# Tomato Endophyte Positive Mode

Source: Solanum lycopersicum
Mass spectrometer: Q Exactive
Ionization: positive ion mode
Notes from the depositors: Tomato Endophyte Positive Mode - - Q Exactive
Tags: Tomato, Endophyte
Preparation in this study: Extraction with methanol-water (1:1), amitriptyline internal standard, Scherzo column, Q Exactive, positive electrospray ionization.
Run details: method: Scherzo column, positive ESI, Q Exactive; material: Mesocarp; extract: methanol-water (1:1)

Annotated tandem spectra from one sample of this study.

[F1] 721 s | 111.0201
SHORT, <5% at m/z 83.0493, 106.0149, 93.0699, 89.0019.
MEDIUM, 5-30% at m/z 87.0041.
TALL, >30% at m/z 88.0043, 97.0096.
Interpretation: No confident match or formula.

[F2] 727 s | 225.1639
MEDIUM, 5-30% at m/z 183.1169 [C14H15+ (loss of C3H6)], 117.0698 [C9H9+], 105.0698 [C8H9+], 79.0543 [C6H7+], 95.0491, 168.0932 [C13H12+•], 181.1014 [C14H13+ (loss of C3H8)], 152.0620, 145.0650, 143.0857 [C11H11+ (loss of C6H10)], 142.0777 [C11H10+•], 131.0854 [C10H11+ (loss of C7H10)], 197.1324 [C15H17+ (loss of C2H4)], 81.0700 [C6H9+], 155.0603, 93.0700 [C7H9+], 95.0855 [C7H11+], 182.1086, 145.1011 [C11H13+ (loss of C6H8)], 165.0698, 184.1248, 119.0854 [C9H11+], 196.1244, 166.0778, 133.1015 [C10H13+ (loss of C7H8)].
TALL, >30% at m/z 225.1640 [precursor], 155.0855 [C12H11+ (loss of C5H10)], 141.0698 [C11H9+ (loss of C6H12)], 153.0699 [C12H9+ (loss of C5H12)], 115.0542 [C9H7+], 154.0777 [C12H10+•], 129.0698 [C10H9+ (loss of C7H12)], 128.0620 [C10H8+•], 169.1012 [C13H13+ (loss of C4H8)], 167.0856 [C13H11+ (loss of C4H10)], 91.0542 [C7H7+].
Interpretation: Composition C17H21+; not identified further. Estimated probability 1.00.

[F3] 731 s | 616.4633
SHORT, <5% at m/z 73.0651 [C4H9O+], 599.4377 [C30H63O11+ (loss of NH3)], 117.0910 [C6H13O2+], 221.1383 [C10H21O5+], 131.0705 [C6H11O3+], 141.1638, 317.1785, 283.1738, 273.2415 [C16H33O3+].
MEDIUM, 5-30% at m/z 177.1122 [C8H17O4+], 85.1013 [C6H13+], 71.0859 [C5H11+], 87.0442 [C4H7O2+], 447.3475, 459.2805, 107.0703 [C4H11O3+].
TALL, >30% at m/z 89.0598 [C4H9O2+], 133.0860 [C6H13O3+].
Interpretation: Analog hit: Polidocanol | CCCCCCCCCCCCOCCOCCOCCOCCOCCOCCOCCOCCOCCO | [M+NH4]+ | delta +15.9949 | +O. Likely C30H62O11, observed as [M+NH4]+. Probably an extra oxygen (hydroxylated or oxidized form); the site is not known. The link is tentative.

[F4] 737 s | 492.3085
SHORT, <5% at m/z 97.1013 [C7H13+], 107.0856 [C8H11+], 79.0544 [C6H7+], 121.1012 [C9H13+], 123.1168, 447.3471, 135.1169, 133.1012, 105.0699, 97.0649, 320.2947, 119.0857, 91.0542.
MEDIUM, 5-30% at m/z 95.0856 [C7H11+], 81.0700 [C6H9+], 109.1012 [C8H13+], 83.0857 [C6H11+], 93.0699 [C7H9+].
TALL, >30% at m/z 351.2897 [C22H39O3+].
Interpretation: lysophosphatidylethanolamine; LPE 19:2; C24H46NO7P; [M+H]+.

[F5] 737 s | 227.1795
SHORT, <5% at m/z 145.0645, 95.0856 [C7H11+], 121.1011 [C9H13+], 133.1012 [C10H13+ (loss of C7H10)], 159.1169 [C12H15+ (loss of C5H8)], 170.1091.
MEDIUM, 5-30% at m/z 91.0543 [C7H7+], 142.0778 [C11H10+•], 171.1168 [C13H15+ (loss of C4H8)], 185.1326 [C14H17+ (loss of C3H6)], 105.0699 [C8H9+], 155.0857 [C12H11+ (loss of C5H12)], 79.0545 [C6H7+], 115.0543 [C9H7+], 141.0700 [C11H9+ (loss of C6H14)], 169.1010 [C13H13+ (loss of C4H10)], 117.0699 [C9H9+], 131.0855 [C10H11+ (loss of C7H12)], 119.0856 [C9H11+], 81.0701 [C6H9+], 93.0699 [C7H9+], 156.0937 [C12H12+•], 145.1012 [C11H13+ (loss of C6H10)], 123.0806, 198.1405 [C15H18+•], 183.1172 [C14H15+ (loss of C3H8)], 184.1248 [C14H16+•], 107.0856 [C8H11+], 95.0492, 199.1487 [C15H19+ (loss of C2H4)], 147.1169 [C11H15+ (loss of C6H8)].
TALL, >30% at m/z 227.1797 [precursor], 129.0699 [C10H9+ (loss of C7H14)], 143.0856 [C11H11+ (loss of C6H12)], 128.0621 [C10H8+•], 157.1013 [C12H13+ (loss of C5H10)].
Interpretation: Composition C17H23+; not identified further. Estimated probability 1.00.

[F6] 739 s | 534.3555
SHORT, <5% at m/z 534.3611 [precursor], 104.1070.
MEDIUM, 5-30% at m/z 86.0965 [C5H12N+], 124.9998 [C2H6O4P+].
TALL, >30% at m/z 184.0734 [C5H15NO4P+].
Interpretation: Level 3: LPC 19:2 | C27H52NO7P | [M+H]+. Double-bond position and branching are not determined.

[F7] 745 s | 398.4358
SHORT, <5% at m/z 125.0000, 337.2323, 357.1465, 72.0811.
MEDIUM, 5-30% at m/z 299.1610, 101.0961 [C6H13O+], 398.4361 [precursor], 83.0857 [C6H11+], 213.2453, 98.9842, 143.0103.
TALL, >30% at m/z 212.2374 [C14H30N+], 199.0730.
Interpretation: Composition C26H56NO+; not identified further. Estimated probability 0.92.

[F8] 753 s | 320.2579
SHORT, <5% at m/z 103.0543 [C8H7+], 91.0543 [C7H7+], 95.0856 [C7H11+].
MEDIUM, 5-30% at m/z 138.0914 [C8H12NO+], 320.2579 [precursor], 93.0699 [C7H9+].
TALL, >30% at m/z 121.0649 [C8H9O+].
Interpretation: [M+H]+ of C20H33NO2; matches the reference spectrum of CCCCCCCCCCCC(=O)NCCc1ccc(O)cc1. The spectrum does not place double bonds or branches.

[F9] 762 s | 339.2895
SHORT, <5% at m/z 149.1327 [C11H17+], 85.1012 [C6H13+], 123.0802 [C8H11O+], 111.0804 [C7H11O+], 247.2417 [C18H31+ (loss of C3H8O3)], 163.1481 [C12H19+], 139.1117 [C9H15O+], 91.0541 [C7H7+], 125.0960 [C8H13O+], 123.0414, 133.1006 [C10H13+], 85.0649 [C5H9O+], 109.0649 [C7H9O+], 99.0806 [C6H11O+], 137.0958 [C9H13O+], 137.1325 [C10H17+], 251.1252, 71.0495.
MEDIUM, 5-30% at m/z 97.1013 [C7H13+], 109.1012 [C8H13+], 283.1454, 121.1011 [C9H13+], 227.0831, 93.0700 [C7H9+], 135.1168 [C10H15+], 107.0856 [C8H11+], 79.0544 [C6H7+], 71.0858 [C5H11+], 111.1168 [C8H15+], 97.0649 [C6H9O+], 123.1168 [C9H15+], 265.2517 [C18H33O+ (loss of C3H6O2)].
TALL, >30% at m/z 339.2895 [precursor], 83.0857 [C6H11+], 95.0856 [C7H11+], 81.0700 [C6H9+].
Interpretation: Composition C21H39O3+; not identified further. Class: Glycerolipids. Estimated probability 1.00.

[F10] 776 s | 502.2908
SHORT, <5% at m/z 89.0584, 379.2822 [C21H40NaO4+], 176.9920 [C3H7NaO5P+], 81.0687, 83.0843, 133.0842, 145.9979 [C2H6NNaO3P+], 359.2074, 164.0083 [C2H8NNaO4P+], 97.0998, 109.0996, 121.0631, 291.2322, 165.0909, 71.0846.
MEDIUM, 5-30% at m/z 502.2906 [precursor], 441.2381 [C21H39NaO6P+ (loss of C2H7NO)], 339.2899 [C21H39O3+], 120.9645, 195.0031 [C3H9NaO6P+], 95.0841.
TALL, >30% at m/z 459.2485 [C21H41NaO7P+ (loss of C2H5N)].
Interpretation: Lipid LPE 18:1 (C23H46NO7P, [M+Na]+), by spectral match.

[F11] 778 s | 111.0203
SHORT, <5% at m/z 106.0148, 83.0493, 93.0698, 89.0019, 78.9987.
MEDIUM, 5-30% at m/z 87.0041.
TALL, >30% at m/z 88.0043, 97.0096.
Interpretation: Not annotated.

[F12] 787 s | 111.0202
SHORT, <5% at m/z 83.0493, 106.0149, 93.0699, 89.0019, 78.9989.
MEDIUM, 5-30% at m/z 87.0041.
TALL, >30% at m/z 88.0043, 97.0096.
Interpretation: Unknown.

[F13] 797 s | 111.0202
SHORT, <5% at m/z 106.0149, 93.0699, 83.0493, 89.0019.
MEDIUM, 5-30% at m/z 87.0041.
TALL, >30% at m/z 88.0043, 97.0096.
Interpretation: Unknown.

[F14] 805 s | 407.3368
SHORT, <5% at m/z 109.1011, 97.1014 [C7H13+], 121.1012, 73.0651 [C4H9O+], 123.0804, 83.0858 [C6H11+], 349.1644, 362.1632, 151.0969 [C6H15O4+], 81.0702, 111.1170 [C8H15+].
MEDIUM, 5-30% at m/z 71.0859 [C5H11+], 85.1014 [C6H13+], 239.1487 [C10H23O6+], 177.1122, 333.1703, 95.0857, 107.0703.
TALL, >30% at m/z 89.0598, 133.0861.
Interpretation: Tentative: Laureth-5 (C22H46O6, [M+H]+), CCCCCCCCCCCCOCCOCCOCCOCCOCCO, or a close isomer. Chain, branch and double-bond positions are not determined.

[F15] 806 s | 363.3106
SHORT, <5% at m/z 363.3101 [precursor], 73.0651, 97.1012, 83.0859.
MEDIUM, 5-30% at m/z 71.0859 [C5H11+], 85.1013 [C6H13+], 195.1230 [C8H19O5+], 107.0704 [C4H11O3+], 177.1125, 151.0967 [C6H15O4+].
TALL, >30% at m/z 89.0599, 133.0861.
Interpretation: Composition C20H43O5+; not identified further. Class: Organooxygen compounds. Estimated probability 1.00.

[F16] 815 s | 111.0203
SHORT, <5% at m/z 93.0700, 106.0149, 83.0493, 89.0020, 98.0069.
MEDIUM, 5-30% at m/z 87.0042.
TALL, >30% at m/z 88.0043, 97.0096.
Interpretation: No annotation.

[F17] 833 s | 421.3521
SHORT, <5% at m/z 109.1013 [C8H13+], 97.1014 [C7H13+], 151.0965, 83.0856, 195.1225, 95.0856, 87.0442, 172.1411, 123.0802, 111.1169, 171.1379.
MEDIUM, 5-30% at m/z 71.0858 [C5H11+], 85.1013 [C6H13+], 239.1492 [C10H23O6+], 177.1122, 107.0702 [C4H11O3+], 73.0652 [C4H9O+].
TALL, >30% at m/z 89.0598, 133.0860.
Interpretation: Ion C23H49O6+, likely [M+H]+ of C23H48O6; structure open. Class: Organooxygen compounds. Estimated probability 0.97.
Ranked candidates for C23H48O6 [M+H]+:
  2-[2-[2-[2-(2-tridecoxyethoxy)ethoxy]ethoxy]ethoxy]ethanol, CCCCCCCCCCCCCOCCOCCOCCOCCOCCO, p=0.30
  something else, p=0.70

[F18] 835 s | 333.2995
MEDIUM, 5-30% at m/z 151.0966 [C6H15O4+], 71.0858 [C5H11+], 133.0859, 85.1013 [C6H13+], 107.0703 [C4H11O3+].
TALL, >30% at m/z 89.0598.
Interpretation: Composition C19H41O4+; not identified further. Estimated probability 1.00.
